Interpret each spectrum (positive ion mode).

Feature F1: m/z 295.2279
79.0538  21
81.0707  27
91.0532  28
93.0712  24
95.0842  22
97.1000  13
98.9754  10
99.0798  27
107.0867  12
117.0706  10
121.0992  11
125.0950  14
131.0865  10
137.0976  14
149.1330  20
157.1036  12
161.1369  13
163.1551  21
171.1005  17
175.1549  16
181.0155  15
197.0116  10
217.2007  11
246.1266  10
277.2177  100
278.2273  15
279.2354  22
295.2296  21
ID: The ion is C18H31O3+. (p = 1.00). Retention 4.5 min.
Assigned peaks: 79.0538 = C6H7+ | 81.0707 = C6H9+ | 91.0532 = C7H7+ | 93.0712 = C7H9+ | 99.0798 = C6H11O+ | 107.0867 = C8H11+ | 117.0706 = C9H9+ | 131.0865 = C10H11+ | 137.0976 = C9H13O+ | 149.1330 = C11H17+ | 277.2177 = C18H29O2+ loss of H2O

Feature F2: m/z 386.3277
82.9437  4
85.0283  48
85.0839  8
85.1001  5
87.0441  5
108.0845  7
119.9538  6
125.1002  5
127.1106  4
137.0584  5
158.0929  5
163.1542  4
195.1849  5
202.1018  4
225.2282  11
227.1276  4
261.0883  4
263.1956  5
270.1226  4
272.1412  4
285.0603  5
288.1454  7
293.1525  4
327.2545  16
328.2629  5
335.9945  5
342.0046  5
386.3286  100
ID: Lipid: CAR 15:0 (C22H43NO4, [M+H]+). Branching and the place of the chain on the backbone are not determined. Retention 5.0 min.
Assigned peaks: 85.0283 = C4H5O2+ | 85.1001 = C6H13+ | 87.0441 = C4H7O2+ | 327.2545 = C19H35O4+ loss of C3H9N | 386.3286 = C22H44NO4+ (precursor)

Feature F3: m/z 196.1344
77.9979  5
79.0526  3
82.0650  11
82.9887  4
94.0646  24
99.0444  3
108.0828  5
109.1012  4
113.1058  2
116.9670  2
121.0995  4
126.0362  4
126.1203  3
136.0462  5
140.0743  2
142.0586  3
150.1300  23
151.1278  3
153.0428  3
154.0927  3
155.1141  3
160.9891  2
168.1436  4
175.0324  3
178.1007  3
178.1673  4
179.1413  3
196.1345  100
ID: The ion is C11H18NO2+. (p = 0.97). Retention 4.0 min.
Assigned peaks: 77.9979 = C4NO+ | 82.0650 = C5H8N+ | 94.0646 = C6H8N+ | 99.0444 = C5H7O2+ loss of C6H11N | 108.0828 = C7H10N+ loss of C4H8O2 | 109.1012 = C8H13+ loss of C3H5NO2 | 150.1300 = C10H16N+ loss of CH2O2 | 196.1345 = C11H18NO2+ (precursor)

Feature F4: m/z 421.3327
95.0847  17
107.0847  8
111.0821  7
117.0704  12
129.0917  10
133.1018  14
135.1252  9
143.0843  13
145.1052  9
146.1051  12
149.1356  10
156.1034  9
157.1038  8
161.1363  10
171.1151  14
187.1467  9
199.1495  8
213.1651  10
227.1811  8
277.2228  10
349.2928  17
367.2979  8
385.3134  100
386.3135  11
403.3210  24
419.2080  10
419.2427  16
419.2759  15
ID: The ion is C26H45O4+. Likely class: Steroids and steroid derivatives. (p = 0.98). Retention 3.8 min.
Assigned peaks: 95.0847 = C7H11+ | 107.0847 = C8H11+ | 111.0821 = C7H11O+ | 117.0704 = C9H9+ | 129.0917 = C7H13O2+ | 133.1018 = C10H13+ | 199.1495 = C15H19+ | 213.1651 = C16H21+ | 227.1811 = C17H23+ | 349.2928 = C26H37+ loss of H8O4 | 367.2979 = C26H39O+ loss of 3 H2O | 385.3134 = C26H41O2+ loss of 2 H2O | 403.3210 = C26H43O3+ loss of H2O
Ranked candidates for C26H44O4 [M+H]+: CCOC(=O)CCC(C)C1CCC2C3CCC4CC(O)CCC4(C)C3CC(O)C12C 0.07 | Obeticholic acid, CCC1C(O)C2C3CCC(C(C)CCC(=O)O)C3(C)CCC2C2(C)CCC(O)CC12 0.03 | none of these 0.90

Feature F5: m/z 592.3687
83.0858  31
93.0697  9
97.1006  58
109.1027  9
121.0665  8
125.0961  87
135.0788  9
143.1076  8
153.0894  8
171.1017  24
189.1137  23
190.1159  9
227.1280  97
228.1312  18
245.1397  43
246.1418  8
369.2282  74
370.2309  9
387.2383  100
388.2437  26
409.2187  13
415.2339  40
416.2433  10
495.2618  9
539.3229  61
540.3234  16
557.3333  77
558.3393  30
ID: Likely formula C29H50O11 ([M+NH4]+, ion C29H54NO11+). (p = 0.97). Retention 4.4 min.
Assigned peaks: 83.0858 = C6H11+ | 93.0697 = C7H9+ | 97.1006 = C7H13+ | 109.1027 = C8H13+ | 121.0665 = C8H9O+ | 125.0961 = C8H13O+ | 143.1076 = C8H15O2+ | 171.1017 = C9H15O3+ | 189.1137 = C9H17O4+ | 227.1280 = C12H19O4+ | 245.1397 = C12H21O5+ | 369.2282 = C20H33O6+ | 387.2383 = C20H35O7+ | 415.2339 = C21H35O8+ | 539.3229 = C29H47O9+ loss of 2 H2O + NH3 | 557.3333 = C29H49O10+ loss of H2O + NH3

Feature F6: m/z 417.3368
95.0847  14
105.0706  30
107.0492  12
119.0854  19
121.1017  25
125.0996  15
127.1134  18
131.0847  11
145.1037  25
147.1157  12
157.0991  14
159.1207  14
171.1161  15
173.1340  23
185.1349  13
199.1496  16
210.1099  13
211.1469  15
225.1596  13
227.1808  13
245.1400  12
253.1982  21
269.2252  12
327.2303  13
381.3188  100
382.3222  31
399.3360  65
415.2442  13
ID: The ion is C27H45O3+. Likely class: Steroids and steroid derivatives. (p = 0.98). Retention 4.0 min.
Assigned peaks: 95.0847 = C7H11+ | 105.0706 = C8H9+ | 107.0492 = C7H7O+ | 119.0854 = C9H11+ | 121.1017 = C9H13+ | 127.1134 = C8H15O+ | 131.0847 = C10H11+ | 171.1161 = C13H15+ | 173.1340 = C13H17+ | 185.1349 = C14H17+ | 199.1496 = C15H19+ | 227.1808 = C17H23+ | 269.2252 = C20H29+ | 381.3188 = C27H41O+ loss of 2 H2O

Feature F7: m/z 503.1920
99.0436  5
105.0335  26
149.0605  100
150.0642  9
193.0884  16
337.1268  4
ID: Likely formula C26H30O10 ([M+H]+, ion C26H31O10+). Likely class: Benzene and substituted derivatives. (p = 0.98). Retention 4.8 min.
Assigned peaks: 99.0436 = C5H7O2+ | 105.0335 = C7H5O+ | 149.0605 = C9H9O2+ | 193.0884 = C11H13O3+
Ranked candidates for C26H30O10 [M+H]+: O=C(CCC(=O)OCCOCCOC(=O)c1ccccc1)OCCOCCOC(=O)c1ccccc1 (in silico) 0.22 | none of these 0.78

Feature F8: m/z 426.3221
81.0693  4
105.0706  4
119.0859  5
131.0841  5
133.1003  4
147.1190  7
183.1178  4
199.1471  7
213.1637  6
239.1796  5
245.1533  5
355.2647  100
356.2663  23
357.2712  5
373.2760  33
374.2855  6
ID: [M+NH4]+ of C24H40O5. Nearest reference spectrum cholic acid, C1CC(C(C)CCC(=O)O)C2(C)C(O)CC3C(C(O)CC4CC(O)CCC43C)C12; the fit is partial, so an isomer is as likely. Retention 3.9 min.
Assigned peaks: 81.0693 = C6H9+ | 105.0706 = C8H9+ | 119.0859 = C9H11+ | 133.1003 = C10H13+ | 147.1190 = C11H15+ | 183.1178 = C14H15+ | 213.1637 = C16H21+ | 355.2647 = C24H35O2+ loss of H9NO3 | 373.2760 = C24H37O3+ loss of 2 H2O + NH3

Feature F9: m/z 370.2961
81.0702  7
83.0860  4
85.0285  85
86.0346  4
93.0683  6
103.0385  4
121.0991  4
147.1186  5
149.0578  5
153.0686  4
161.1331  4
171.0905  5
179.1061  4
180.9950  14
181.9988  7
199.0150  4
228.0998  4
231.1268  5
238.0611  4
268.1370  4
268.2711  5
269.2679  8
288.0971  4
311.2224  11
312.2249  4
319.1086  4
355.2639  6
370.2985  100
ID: The ion is C21H40NO4+. (p = 0.93). Retention 4.4 min.
Assigned peaks: 81.0702 = C6H9+ | 83.0860 = C6H11+ | 85.0285 = C4H5O2+ | 103.0385 = C4H7O3+ | 147.1186 = C11H15+ | 161.1331 = C12H17+ | 179.1061 = C11H15O2+ | 311.2224 = C18H31O4+ loss of C3H9N | 370.2985 = C21H40NO4+ (precursor)

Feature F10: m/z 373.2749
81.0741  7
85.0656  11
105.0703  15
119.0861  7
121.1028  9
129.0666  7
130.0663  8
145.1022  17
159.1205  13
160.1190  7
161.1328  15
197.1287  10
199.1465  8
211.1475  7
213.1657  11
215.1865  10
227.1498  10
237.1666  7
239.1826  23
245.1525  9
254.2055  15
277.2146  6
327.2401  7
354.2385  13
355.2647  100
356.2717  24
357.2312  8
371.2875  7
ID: The ion is C24H37O3+. Likely class: Steroids and steroid derivatives. (p = 0.99). Retention 4.5 min.
Assigned peaks: 85.0656 = C5H9O+ | 105.0703 = C8H9+ | 119.0861 = C9H11+ | 121.1028 = C9H13+ | 145.1022 = C11H13+ | 161.1328 = C12H17+ | 211.1475 = C16H19+ | 213.1657 = C16H21+ | 239.1826 = C18H23+ | 245.1525 = C16H21O2+ | 355.2647 = C24H35O2+ loss of H2O

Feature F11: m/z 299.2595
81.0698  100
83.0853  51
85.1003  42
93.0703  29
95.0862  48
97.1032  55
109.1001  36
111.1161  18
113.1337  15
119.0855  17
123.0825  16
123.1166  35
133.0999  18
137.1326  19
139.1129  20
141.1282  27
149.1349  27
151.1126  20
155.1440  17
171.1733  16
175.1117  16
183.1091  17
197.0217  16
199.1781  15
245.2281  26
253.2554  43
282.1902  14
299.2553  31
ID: The ion is C18H35O3+. (p = 1.00). Retention 4.9 min.
Assigned peaks: 81.0698 = C6H9+ | 83.0853 = C6H11+ | 85.1003 = C6H13+ | 93.0703 = C7H9+ | 95.0862 = C7H11+ | 97.1032 = C7H13+ | 111.1161 = C8H15+ | 113.1337 = C8H17+ | 119.0855 = C9H11+ | 123.0825 = C8H11O+ | 123.1166 = C9H15+ | 137.1326 = C10H17+ | 139.1129 = C9H15O+ | 141.1282 = C9H17O+ | 151.1126 = C10H15O+ | 155.1440 = C10H19O+ | 245.2281 = C18H29+ loss of 3 H2O | 253.2554 = C17H33O+ loss of CH2O2

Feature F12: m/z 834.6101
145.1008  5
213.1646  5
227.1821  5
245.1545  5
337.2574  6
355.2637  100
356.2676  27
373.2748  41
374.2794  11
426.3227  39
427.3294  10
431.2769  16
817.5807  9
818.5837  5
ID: The ion is C48H84NO10+. Likely class: Steroids and steroid derivatives. (p = 0.97). Retention 3.9 min.
Assigned peaks: 145.1008 = C11H13+ | 213.1646 = C16H21+ | 227.1821 = C17H23+ | 245.1545 = C16H21O2+ | 355.2637 = C24H35O2+ | 373.2748 = C24H37O3+ | 426.3227 = C24H44NO5+ | 431.2769 = C33H35+ | 817.5807 = C48H81O10+ loss of NH3 | 818.5837 = C47H80NO10+ loss of CH4

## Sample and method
Organism: Homo sapiens
Acquired on: maXis
Clinical group: rotavirus vaccine non-responder
Material: stool
Recent antibiotic use: <1 month
Extract: ethanol extraction
Dataset: CMI - UVA Fecal Metabolomics 10.11.2018
